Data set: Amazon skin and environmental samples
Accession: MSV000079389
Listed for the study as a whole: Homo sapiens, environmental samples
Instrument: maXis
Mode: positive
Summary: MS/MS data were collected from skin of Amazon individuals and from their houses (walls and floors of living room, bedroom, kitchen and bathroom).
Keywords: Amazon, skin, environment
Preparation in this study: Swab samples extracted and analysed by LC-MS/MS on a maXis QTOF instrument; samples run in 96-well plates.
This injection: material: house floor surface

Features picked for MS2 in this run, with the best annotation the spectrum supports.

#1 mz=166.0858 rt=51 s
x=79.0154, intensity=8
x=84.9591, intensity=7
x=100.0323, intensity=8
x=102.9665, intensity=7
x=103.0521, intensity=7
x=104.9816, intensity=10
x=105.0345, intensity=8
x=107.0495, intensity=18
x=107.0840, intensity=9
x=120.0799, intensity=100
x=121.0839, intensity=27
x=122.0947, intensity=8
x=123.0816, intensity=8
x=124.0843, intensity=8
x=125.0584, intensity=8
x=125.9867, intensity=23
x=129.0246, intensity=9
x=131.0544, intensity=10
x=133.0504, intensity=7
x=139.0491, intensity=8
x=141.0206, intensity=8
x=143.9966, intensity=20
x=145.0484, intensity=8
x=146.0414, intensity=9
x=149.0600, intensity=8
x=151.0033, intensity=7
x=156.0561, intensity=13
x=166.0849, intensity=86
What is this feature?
Likely formula C9H11NO2 ([M+H]+, ion C9H12NO2+). (p = 0.94).
Ranked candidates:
- Cinnamic acid, O=C(O)C=Cc1ccccc1 as [M+NH4]+: 0.09
- Phenylalanine, NC(Cc1ccccc1)C(=O)O as [M+H]+: 0.09
- other: 0.82
Annotated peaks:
- 105.0345 C7H5O+ loss of C2H7NO
- 107.0495 C7H7O+ loss of C2H5NO
- 120.0799 C8H10N+ loss of CH2O2
- 149.0600 C9H9O2+ loss of NH3
- 166.0849 precursor

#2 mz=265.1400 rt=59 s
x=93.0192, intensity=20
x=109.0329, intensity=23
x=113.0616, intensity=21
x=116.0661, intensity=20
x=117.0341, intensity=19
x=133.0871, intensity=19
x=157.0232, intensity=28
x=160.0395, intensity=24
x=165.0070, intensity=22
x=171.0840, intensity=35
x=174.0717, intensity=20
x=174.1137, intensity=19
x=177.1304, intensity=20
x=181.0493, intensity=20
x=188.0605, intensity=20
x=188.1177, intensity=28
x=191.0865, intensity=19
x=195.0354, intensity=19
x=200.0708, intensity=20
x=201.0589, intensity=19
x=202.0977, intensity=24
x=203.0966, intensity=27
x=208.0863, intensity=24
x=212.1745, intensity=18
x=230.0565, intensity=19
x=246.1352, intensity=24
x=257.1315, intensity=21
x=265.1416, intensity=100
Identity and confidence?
Unassigned.

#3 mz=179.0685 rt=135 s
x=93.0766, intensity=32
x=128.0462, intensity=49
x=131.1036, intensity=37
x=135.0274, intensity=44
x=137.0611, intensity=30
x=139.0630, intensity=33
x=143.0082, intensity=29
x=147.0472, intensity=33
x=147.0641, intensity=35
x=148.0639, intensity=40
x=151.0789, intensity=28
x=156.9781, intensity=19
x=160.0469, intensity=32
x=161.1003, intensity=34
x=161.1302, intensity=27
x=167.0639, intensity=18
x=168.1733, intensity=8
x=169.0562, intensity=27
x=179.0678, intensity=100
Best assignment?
Unknown.

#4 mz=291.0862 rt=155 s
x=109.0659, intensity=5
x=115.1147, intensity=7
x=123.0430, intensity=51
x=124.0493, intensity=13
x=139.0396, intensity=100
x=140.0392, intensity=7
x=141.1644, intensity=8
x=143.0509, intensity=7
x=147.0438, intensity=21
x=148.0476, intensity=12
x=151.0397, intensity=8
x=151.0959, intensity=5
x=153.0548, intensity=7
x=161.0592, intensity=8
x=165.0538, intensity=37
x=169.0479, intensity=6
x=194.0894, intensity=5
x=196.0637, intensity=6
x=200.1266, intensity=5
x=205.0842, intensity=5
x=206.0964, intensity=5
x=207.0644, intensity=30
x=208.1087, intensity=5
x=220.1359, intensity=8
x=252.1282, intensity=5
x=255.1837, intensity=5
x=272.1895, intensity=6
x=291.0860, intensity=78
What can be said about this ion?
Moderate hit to epicatechin, Oc1cc(O)c2c(c1)OC(c1ccc(O)c(O)c1)C(O)C2; C15H14O6 as [M+H]+. The formula is firmer than the structure. Alternative with the same formula: 3`,4,4`,5,7-Pentahydroxyflavan (Oc1cc(O)c2c(c1)OC(c1ccc(O)c(O)c1)CC2O).
Annotated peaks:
- 123.0430 C7H7O2+
- 139.0396 C7H7O3+
- 147.0438 C9H7O2+
- 151.0397 C8H7O3+
- 153.0548 C8H9O3+
- 161.0592 C10H9O2+
- 165.0538 C9H9O3+
- 207.0644 C11H11O4+ loss of C4H4O2
- 291.0860 precursor

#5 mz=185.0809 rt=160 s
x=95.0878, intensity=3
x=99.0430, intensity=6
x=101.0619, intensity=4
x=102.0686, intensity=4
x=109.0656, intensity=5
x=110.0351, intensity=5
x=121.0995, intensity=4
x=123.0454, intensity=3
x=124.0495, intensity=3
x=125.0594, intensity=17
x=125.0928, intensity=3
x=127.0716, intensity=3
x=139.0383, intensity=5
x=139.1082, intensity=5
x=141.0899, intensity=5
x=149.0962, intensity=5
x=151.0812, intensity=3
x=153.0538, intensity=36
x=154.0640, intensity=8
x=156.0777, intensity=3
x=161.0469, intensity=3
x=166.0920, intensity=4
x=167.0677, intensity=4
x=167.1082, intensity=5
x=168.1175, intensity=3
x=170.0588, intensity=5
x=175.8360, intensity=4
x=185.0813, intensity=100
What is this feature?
Composition C9H13O4+; not identified further. May be an in-source fragment. (p = 1.00).
Annotated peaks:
- 99.0430 C5H7O2+ loss of C4H6O2
- 109.0656 C7H9O+ loss of C2H4O3
- 125.0594 C7H9O2+ loss of C2H4O2
- 139.0383 C7H7O3+ loss of C2H6O
- 153.0538 C8H9O3+ loss of CH4O
- 185.0813 precursor

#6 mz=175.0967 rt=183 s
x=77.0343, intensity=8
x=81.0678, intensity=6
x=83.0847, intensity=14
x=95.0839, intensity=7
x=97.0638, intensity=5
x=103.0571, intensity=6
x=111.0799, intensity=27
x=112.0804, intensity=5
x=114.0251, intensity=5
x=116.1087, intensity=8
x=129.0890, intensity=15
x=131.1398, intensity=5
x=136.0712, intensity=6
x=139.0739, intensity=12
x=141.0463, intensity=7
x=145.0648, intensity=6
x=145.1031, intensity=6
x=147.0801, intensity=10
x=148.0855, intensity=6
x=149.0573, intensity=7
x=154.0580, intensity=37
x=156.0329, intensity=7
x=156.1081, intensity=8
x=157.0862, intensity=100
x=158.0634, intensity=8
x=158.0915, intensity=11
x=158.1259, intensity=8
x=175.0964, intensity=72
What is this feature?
Likely formula C8H14O4 ([M+H]+, ion C8H15O4+). (p = 0.90).
Annotated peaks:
- 83.0847 C6H11+ loss of C2H4O4
- 97.0638 C6H9O+ loss of C2H6O3
- 111.0799 C7H11O+ loss of CH2O2 + H2O
- 157.0862 C8H13O3+ loss of H2O
- 175.0964 precursor

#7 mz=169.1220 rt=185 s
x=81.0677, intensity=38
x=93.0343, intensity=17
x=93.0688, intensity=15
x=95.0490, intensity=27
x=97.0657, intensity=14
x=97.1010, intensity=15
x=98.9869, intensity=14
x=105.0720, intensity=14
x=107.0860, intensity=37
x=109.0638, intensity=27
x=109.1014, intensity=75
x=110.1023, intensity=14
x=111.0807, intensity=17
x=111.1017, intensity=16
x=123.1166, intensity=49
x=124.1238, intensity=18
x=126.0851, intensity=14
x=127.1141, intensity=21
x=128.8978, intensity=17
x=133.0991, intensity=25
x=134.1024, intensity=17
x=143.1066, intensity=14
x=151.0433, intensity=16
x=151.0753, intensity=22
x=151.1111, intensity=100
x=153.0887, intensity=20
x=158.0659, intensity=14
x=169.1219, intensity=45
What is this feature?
Composition C10H17O2+; not identified further. (p = 1.00).
Ranked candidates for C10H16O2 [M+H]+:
- jasmolactone, CC=CCCC1CCCC(=O)O1: 0.18
- UNII-X12NB2ST6R, CCC=CCCC1CCC(=O)O1: 0.13
- Massoia lactone, CCCCCC1CC=CC(=O)O1: 0.09
- Jasmine lactone, CCC=CCC1CCCC(=O)O1: 0.06
- other: 0.54
Annotated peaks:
- 93.0688 C7H9+ loss of C3H8O2
- 95.0490 C6H7O+ loss of C4H10O
- 97.0657 C6H9O+ loss of C4H8O
- 97.1010 C7H13+ loss of C3H4O2
- 107.0860 C8H11+ loss of C2H6O2
- 109.0638 C7H9O+ loss of C3H8O
- 109.1014 C8H13+ loss of C2H4O2
- 111.0807 C7H11O+ loss of C3H6O
- 123.1166 C9H15+ loss of CH2O2
- 143.1066 C8H15O2+ loss of C2H2
- 151.1111 C10H15O+ loss of H2O
- 169.1219 precursor

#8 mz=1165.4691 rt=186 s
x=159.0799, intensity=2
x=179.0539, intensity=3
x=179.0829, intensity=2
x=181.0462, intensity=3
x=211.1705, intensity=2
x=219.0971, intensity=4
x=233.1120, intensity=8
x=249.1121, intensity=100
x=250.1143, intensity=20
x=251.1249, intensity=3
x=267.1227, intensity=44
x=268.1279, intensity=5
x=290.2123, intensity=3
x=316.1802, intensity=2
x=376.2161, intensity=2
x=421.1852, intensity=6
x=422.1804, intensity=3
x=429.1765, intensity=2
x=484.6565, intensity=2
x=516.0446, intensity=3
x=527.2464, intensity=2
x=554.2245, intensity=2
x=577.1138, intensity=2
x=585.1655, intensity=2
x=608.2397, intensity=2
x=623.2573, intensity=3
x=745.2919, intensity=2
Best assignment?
Composition C56H77O26+; not identified further. Likely class: Lignan glycosides. (p = 1.00).
Ranked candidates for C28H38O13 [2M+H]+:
- Lyoniresinol 9'-glucoside, COc1cc(C2c3c(cc(OC)c(O)c3OC)CC(CO)C2COC2OC(CO)C(O)C(O)C2O)cc(OC)c1O: 0.30
- Lyoniresinol 9-glucoside, COc1cc(C2c3c(cc(OC)c(O)c3OC)CC(COC3OC(CO)C(O)C(O)C3O)C2CO)cc(OC)c1O: 0.12
- COc1cc(C2c3c(cc(OC)c(OC)c3O)CC(COC3OC(CO)C(O)C(O)C3O)C2CO)cc(O)c1OC: 0.03
- other: 0.55
Annotated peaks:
- 249.1121 C14H17O4+
- 267.1227 C14H19O5+
- 421.1852 C22H29O8+

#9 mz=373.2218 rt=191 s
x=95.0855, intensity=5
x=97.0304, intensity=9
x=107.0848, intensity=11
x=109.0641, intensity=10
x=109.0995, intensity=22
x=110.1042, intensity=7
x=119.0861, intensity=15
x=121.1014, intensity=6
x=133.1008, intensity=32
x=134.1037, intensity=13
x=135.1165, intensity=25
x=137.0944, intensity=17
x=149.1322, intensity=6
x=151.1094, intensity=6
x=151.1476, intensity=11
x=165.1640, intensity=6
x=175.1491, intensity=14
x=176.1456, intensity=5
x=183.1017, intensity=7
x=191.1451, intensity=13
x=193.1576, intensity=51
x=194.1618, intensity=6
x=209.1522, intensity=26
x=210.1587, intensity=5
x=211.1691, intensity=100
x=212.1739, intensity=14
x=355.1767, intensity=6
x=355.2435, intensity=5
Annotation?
Likely formula C19H32O7 ([M+H]+, ion C19H33O7+). (p = 0.95).
Annotated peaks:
- 95.0855 C7H11+
- 107.0848 C8H11+
- 109.0641 C7H9O+
- 119.0861 C9H11+
- 121.1014 C9H13+
- 133.1008 C10H13+
- 135.1165 C10H15+
- 149.1322 C11H17+
- 151.1476 C11H19+
- 165.1640 C12H21+
- 175.1491 C13H19+
- 183.1017 C10H15O3+
- 193.1576 C13H21O+
- 211.1691 C13H23O2+

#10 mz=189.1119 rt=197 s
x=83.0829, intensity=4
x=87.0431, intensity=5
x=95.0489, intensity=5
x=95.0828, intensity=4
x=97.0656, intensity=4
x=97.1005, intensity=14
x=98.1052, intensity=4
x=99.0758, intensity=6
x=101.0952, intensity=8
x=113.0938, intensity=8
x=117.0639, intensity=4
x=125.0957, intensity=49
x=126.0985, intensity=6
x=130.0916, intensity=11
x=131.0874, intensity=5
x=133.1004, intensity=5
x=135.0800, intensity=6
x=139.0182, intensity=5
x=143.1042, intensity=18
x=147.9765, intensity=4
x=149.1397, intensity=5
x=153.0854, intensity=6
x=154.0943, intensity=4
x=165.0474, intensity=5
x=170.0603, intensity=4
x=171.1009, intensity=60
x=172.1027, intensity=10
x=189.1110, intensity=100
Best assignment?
Composition C9H17O4+; not identified further. (p = 1.00).
Annotated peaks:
- 87.0431 C4H7O2+
- 95.0489 C6H7O+ loss of C3H10O3
- 97.0656 C6H9O+ loss of C3H8O3
- 97.1005 C7H13+ loss of C2H4O4
- 101.0952 C6H13O+ loss of C3H4O3
- 125.0957 C8H13O+ loss of CH2O2 + H2O
- 135.0800 C9H11O+ loss of 3 H2O
- 171.1009 C9H15O3+ loss of H2O
- 189.1110 precursor

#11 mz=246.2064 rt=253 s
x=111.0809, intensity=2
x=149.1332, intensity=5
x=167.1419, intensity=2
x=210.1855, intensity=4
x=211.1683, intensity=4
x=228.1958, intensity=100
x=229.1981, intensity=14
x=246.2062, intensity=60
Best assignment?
Likely formula C13H27NO3 ([M+H]+, ion C13H28NO3+). (p = 0.96).
Annotated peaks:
- 149.1332 C11H17+ loss of C2H11NO3
- 211.1683 C13H23O2+ loss of H2O + NH3
- 228.1958 C13H26NO2+ loss of H2O
- 246.2062 precursor

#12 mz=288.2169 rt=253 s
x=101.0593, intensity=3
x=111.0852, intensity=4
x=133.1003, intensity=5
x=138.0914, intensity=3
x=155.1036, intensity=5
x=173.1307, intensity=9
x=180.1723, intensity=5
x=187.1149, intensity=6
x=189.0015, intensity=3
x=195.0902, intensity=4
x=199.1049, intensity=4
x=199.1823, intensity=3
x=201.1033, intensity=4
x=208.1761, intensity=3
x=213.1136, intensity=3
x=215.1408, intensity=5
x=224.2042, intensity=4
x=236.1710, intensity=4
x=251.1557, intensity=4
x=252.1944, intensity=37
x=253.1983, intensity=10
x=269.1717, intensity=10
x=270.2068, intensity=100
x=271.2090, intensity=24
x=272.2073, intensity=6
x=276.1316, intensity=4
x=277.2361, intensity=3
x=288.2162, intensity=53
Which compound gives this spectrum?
Composition C15H30NO4+; not identified further. (p = 0.98).
Annotated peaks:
- 133.1003 C10H13+
- 252.1944 C15H26NO2+ loss of 2 H2O
- 270.2068 C15H28NO3+ loss of H2O
- 288.2162 precursor

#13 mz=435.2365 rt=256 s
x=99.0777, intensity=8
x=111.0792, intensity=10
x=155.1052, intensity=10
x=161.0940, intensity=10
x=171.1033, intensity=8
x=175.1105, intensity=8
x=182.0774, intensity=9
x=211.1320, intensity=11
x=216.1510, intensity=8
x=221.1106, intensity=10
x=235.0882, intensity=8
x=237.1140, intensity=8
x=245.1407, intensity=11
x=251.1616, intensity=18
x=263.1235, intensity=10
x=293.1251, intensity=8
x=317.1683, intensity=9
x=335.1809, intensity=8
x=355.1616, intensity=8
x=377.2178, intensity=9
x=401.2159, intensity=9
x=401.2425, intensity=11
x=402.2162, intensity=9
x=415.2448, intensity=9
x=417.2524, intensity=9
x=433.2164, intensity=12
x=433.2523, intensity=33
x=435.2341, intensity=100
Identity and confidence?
Unknown.

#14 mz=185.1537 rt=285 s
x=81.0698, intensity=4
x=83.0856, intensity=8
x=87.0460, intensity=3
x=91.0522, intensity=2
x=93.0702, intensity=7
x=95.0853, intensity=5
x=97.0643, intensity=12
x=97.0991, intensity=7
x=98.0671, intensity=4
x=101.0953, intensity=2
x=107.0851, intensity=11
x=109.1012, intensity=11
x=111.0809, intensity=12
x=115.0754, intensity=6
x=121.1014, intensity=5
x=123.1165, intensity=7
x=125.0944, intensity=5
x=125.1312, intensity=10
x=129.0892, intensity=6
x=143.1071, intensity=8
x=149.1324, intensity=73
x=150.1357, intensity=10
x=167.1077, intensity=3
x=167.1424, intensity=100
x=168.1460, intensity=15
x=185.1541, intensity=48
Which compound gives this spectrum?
delta-Undecalactone, CCCCCCC1CCCC(=O)O1 or a close isomer (C11H20O2, [M+H]+). Likely class: Lactones. (p = 0.90).
Ranked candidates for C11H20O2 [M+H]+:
- delta-Undecalactone, CCCCCCC1CCCC(=O)O1: 0.20
- CCCCCCC1(C)CCC(=O)O1: 0.07
- other: 0.73
Annotated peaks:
- 83.0856 C6H11+
- 93.0702 C7H9+ loss of C4H12O2
- 95.0853 C7H11+ loss of C4H10O2
- 97.0643 C6H9O+ loss of C5H12O
- 107.0851 C8H11+ loss of C3H10O2
- 109.1012 C8H13+ loss of C3H8O2
- 111.0809 C7H11O+ loss of C4H10O
- 115.0754 C6H11O2+ loss of C5H10
- 121.1014 C9H13+ loss of C2H8O2
- 123.1165 C9H15+ loss of C2H6O2
- 143.1071 C8H15O2+ loss of C3H6
- 149.1324 C11H17+ loss of 2 H2O
- 167.1424 C11H19O+ loss of H2O
- 185.1541 precursor

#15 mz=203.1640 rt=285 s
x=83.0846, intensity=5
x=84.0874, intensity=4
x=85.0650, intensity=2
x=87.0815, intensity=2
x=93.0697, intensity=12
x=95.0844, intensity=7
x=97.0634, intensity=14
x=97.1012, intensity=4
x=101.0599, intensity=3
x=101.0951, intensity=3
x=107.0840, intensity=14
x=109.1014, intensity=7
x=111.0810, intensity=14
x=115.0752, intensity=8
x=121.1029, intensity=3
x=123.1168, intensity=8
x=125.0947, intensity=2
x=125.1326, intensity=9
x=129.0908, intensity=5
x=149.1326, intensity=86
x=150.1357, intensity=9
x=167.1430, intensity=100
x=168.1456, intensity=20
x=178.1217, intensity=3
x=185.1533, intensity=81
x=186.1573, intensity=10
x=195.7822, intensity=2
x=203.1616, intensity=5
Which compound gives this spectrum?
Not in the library, but it fragments like 3-hydroxylauric acid (CCCCCCCCCC(O)CC(=O)O) offset by -14.0157 = -CH2. 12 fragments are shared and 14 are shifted. So [M+H]+ of C11H22O3. Reads as one CH2 fewer (demethylated form or lower homolog). Treat the relationship as a lead only.
Annotated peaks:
- 83.0846 C6H11+
- 85.0650 C5H9O+
- 93.0697 C7H9+
- 97.1012 C7H13+
- 101.0599 C5H9O2+
- 101.0951 C6H13O+
- 109.1014 C8H13+ loss of C3H10O3
- 111.0810 C7H11O+ loss of C4H12O2
- 115.0752 C6H11O2+ loss of C5H12O
- 123.1168 C9H15+ loss of C2H8O3
- 125.1326 C9H17+ loss of C2H6O3
- 129.0908 C7H13O2+ loss of C4H10O
- 149.1326 C11H17+ loss of 3 H2O
- 167.1430 C11H19O+ loss of 2 H2O
- 185.1533 C11H21O2+ loss of H2O

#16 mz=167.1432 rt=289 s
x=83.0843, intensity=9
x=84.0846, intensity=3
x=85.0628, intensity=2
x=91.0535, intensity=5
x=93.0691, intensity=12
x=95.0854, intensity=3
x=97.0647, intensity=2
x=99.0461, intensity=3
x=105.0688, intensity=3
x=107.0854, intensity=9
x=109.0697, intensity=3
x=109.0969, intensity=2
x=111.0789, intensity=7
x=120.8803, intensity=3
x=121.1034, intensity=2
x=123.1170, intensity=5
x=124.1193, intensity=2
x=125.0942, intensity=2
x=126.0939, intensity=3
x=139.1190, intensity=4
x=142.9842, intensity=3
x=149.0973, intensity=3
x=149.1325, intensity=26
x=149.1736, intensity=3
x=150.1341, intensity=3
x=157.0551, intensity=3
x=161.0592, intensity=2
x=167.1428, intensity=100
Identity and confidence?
Composition C11H19O+; not identified further. May be an in-source fragment. (p = 1.00).
Annotated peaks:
- 91.0535 C7H7+ loss of C4H12O
- 93.0691 C7H9+ loss of C4H10O
- 95.0854 C7H11+ loss of C4H8O
- 97.0647 C6H9O+ loss of C5H10
- 105.0688 C8H9+ loss of C3H10O
- 107.0854 C8H11+ loss of C3H8O
- 123.1170 C9H15+ loss of C2H4O
- 149.1325 C11H17+ loss of H2O
- 167.1428 precursor

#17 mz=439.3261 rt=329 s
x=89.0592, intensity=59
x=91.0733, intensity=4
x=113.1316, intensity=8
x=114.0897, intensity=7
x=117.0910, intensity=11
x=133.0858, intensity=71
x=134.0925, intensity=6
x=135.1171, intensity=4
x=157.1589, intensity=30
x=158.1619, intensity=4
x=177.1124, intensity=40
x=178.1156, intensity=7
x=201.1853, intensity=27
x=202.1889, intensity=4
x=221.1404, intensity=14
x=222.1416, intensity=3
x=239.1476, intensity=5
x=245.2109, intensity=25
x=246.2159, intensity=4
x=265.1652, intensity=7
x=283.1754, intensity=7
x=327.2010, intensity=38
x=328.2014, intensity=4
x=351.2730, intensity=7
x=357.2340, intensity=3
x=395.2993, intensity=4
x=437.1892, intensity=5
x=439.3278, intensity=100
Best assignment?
Likely formula C22H46O8 ([M+H]+, ion C22H47O8+). (p = 0.98).
Ranked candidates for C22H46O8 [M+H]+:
- CCCCCCCCOCCOCCOCCOCCOCCOCCOCCO: 0.27
- other: 0.73
Annotated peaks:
- 89.0592 C4H9O2+
- 113.1316 C8H17+
- 117.0910 C6H13O2+
- 133.0858 C6H13O3+
- 135.1171 C10H15+
- 157.1589 C10H21O+
- 177.1124 C8H17O4+
- 201.1853 C12H25O2+
- 239.1476 C10H23O6+
- 245.2109 C14H29O3+
- 265.1652 C12H25O6+
- 283.1754 C12H27O7+
- 327.2010 C14H31O8+
- 351.2730 C18H39O6+ loss of C4H8O2
- 395.2993 C20H43O7+ loss of C2H4O
- 439.3278 precursor

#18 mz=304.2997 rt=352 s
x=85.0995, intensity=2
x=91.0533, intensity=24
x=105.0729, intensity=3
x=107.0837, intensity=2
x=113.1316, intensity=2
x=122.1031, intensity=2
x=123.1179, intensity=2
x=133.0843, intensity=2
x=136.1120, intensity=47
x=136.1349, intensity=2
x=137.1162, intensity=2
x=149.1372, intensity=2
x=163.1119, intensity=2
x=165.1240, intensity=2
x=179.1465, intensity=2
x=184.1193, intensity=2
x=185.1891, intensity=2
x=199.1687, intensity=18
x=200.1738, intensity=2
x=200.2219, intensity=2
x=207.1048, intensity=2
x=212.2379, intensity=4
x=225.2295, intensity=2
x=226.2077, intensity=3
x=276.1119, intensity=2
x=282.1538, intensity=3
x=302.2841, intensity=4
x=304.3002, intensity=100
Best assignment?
Composition C21H38N+; not identified further. (p = 0.95).
Annotated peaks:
- 91.0533 C7H7+
- 113.1316 C8H17+
- 136.1120 C9H14N+
- 212.2379 C14H30N+ loss of C7H8
- 304.3002 precursor

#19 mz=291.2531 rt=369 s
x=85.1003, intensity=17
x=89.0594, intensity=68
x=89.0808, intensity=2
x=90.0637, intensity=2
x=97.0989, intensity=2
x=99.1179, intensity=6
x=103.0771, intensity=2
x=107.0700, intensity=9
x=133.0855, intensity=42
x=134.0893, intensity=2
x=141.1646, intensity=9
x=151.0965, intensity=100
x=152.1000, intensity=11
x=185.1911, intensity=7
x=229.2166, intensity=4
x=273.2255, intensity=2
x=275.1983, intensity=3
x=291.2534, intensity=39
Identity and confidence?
Likely formula C16H34O4 ([M+H]+, ion C16H35O4+). (p = 0.94).
Ranked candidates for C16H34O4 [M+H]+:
- 2-[2-(2-decoxyethoxy)ethoxy]ethanol, CCCCCCCCCCOCCOCCOCCO: 0.30
- 2-[2-[2-(8-methylnonoxy)ethoxy]ethoxy]ethanol, CC(C)CCCCCCCOCCOCCOCCO: 0.16
- 2-[2-[2-(7-methylnonoxy)ethoxy]ethoxy]ethanol, CCC(C)CCCCCCOCCOCCOCCO: 0.06
- 2-[2-[2-(3-methylnonoxy)ethoxy]ethoxy]ethanol, CCCCCCC(C)CCOCCOCCOCCO: 0.06
- other: 0.42
Annotated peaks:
- 85.1003 C6H13+
- 99.1179 C7H15+
- 107.0700 C4H11O3+
- 141.1646 C10H21+
- 151.0965 C6H15O4+
- 185.1911 C12H25O+
- 291.2534 precursor

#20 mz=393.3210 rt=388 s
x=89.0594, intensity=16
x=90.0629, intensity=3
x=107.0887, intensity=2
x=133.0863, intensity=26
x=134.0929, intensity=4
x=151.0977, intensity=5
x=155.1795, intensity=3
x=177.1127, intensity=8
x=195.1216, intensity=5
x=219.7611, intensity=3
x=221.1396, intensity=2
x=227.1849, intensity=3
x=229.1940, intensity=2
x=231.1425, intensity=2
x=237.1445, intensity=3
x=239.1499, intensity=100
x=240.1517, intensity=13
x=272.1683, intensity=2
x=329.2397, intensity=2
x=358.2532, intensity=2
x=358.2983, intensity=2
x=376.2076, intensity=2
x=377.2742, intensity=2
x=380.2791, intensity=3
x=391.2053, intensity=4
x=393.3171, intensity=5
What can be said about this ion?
Likely formula C21H44O6 ([M+H]+, ion C21H45O6+). (p = 0.95).
Ranked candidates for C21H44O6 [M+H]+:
- 2-[2-[2-[2-(2-undecoxyethoxy)ethoxy]ethoxy]ethoxy]ethanol, CCCCCCCCCCCOCCOCCOCCOCCOCCO: 0.18
- CCCCCCCCCC(C)OCCOCCOCCOCCOCCO: 0.12
- other: 0.70
Annotated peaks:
- 195.1216 C8H19O5+
- 239.1499 C10H23O6+
- 393.3171 precursor

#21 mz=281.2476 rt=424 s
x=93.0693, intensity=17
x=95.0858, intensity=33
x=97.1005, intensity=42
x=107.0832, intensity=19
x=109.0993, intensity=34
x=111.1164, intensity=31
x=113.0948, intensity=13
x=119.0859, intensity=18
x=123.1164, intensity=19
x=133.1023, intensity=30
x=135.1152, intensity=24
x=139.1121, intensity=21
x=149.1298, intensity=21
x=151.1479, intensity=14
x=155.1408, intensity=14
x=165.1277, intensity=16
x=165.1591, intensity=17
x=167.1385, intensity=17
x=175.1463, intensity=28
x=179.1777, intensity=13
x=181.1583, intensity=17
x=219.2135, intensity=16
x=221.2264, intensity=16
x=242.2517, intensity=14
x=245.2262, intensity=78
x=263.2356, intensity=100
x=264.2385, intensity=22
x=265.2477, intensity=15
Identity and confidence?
Composition C18H33O2+; not identified further. (p = 1.00).
Annotated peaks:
- 93.0693 C7H9+
- 95.0858 C7H11+
- 97.1005 C7H13+
- 111.1164 C8H15+
- 119.0859 C9H11+
- 123.1164 C9H15+
- 139.1121 C9H15O+
- 151.1479 C11H19+
- 165.1277 C11H17O+
- 181.1583 C12H21O+
- 221.2264 C16H29+ loss of C2H4O2
- 245.2262 C18H29+ loss of 2 H2O
- 263.2356 C18H31O+ loss of H2O

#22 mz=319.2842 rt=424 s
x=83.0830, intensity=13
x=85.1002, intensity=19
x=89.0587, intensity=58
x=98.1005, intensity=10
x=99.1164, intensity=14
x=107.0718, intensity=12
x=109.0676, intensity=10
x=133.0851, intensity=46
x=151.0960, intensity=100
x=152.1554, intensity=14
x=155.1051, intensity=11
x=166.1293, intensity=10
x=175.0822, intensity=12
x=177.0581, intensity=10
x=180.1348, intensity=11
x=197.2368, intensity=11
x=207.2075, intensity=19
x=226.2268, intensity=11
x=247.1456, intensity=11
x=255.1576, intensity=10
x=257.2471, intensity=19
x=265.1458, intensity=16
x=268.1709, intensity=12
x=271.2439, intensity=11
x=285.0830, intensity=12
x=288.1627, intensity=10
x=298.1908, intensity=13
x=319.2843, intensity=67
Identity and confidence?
Composition C18H39O4+; not identified further. Likely class: Organooxygen compounds. (p = 0.97).
Ranked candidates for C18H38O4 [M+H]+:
- Triethylene Glycol Monododecyl Ether, CCCCCCCCCCCCOCCOCCOCCO: 0.19
- 2-[2-[2-(4-methylundecoxy)ethoxy]ethoxy]ethanol, CCCCCCCC(C)CCCOCCOCCOCCO: 0.04
- other: 0.77
Annotated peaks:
- 85.1002 C6H13+
- 99.1164 C7H15+
- 151.0960 C6H15O4+
- 257.2471 C16H33O2+ loss of C2H6O2
- 319.2843 precursor

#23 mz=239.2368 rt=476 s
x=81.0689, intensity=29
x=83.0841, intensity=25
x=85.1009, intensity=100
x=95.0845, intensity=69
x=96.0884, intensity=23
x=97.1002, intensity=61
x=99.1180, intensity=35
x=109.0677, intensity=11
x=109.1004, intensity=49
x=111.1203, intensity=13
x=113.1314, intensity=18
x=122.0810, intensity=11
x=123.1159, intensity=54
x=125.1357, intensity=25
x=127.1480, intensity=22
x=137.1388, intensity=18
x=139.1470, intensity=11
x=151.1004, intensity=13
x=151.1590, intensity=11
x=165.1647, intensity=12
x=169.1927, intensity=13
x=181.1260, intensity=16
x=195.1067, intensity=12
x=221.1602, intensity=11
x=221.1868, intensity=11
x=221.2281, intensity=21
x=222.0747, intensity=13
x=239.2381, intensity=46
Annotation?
Composition C16H31O+; not identified further. (p = 0.97).
Ranked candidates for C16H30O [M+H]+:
- Hexadec-8-en-2-one, CCCCCCCC=CCCCCCC(C)=O: 0.20
- CC1=CCC(CCC(C)CC(C)CO)C1(C)C: 0.06
- other: 0.74
Annotated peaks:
- 81.0689 C6H9+
- 85.1009 C6H13+
- 95.0845 C7H11+
- 97.1002 C7H13+
- 109.1004 C8H13+
- 113.1314 C8H17+
- 123.1159 C9H15+
- 127.1480 C9H19+
- 165.1647 C12H21+ loss of C4H10O
- 239.2381 precursor
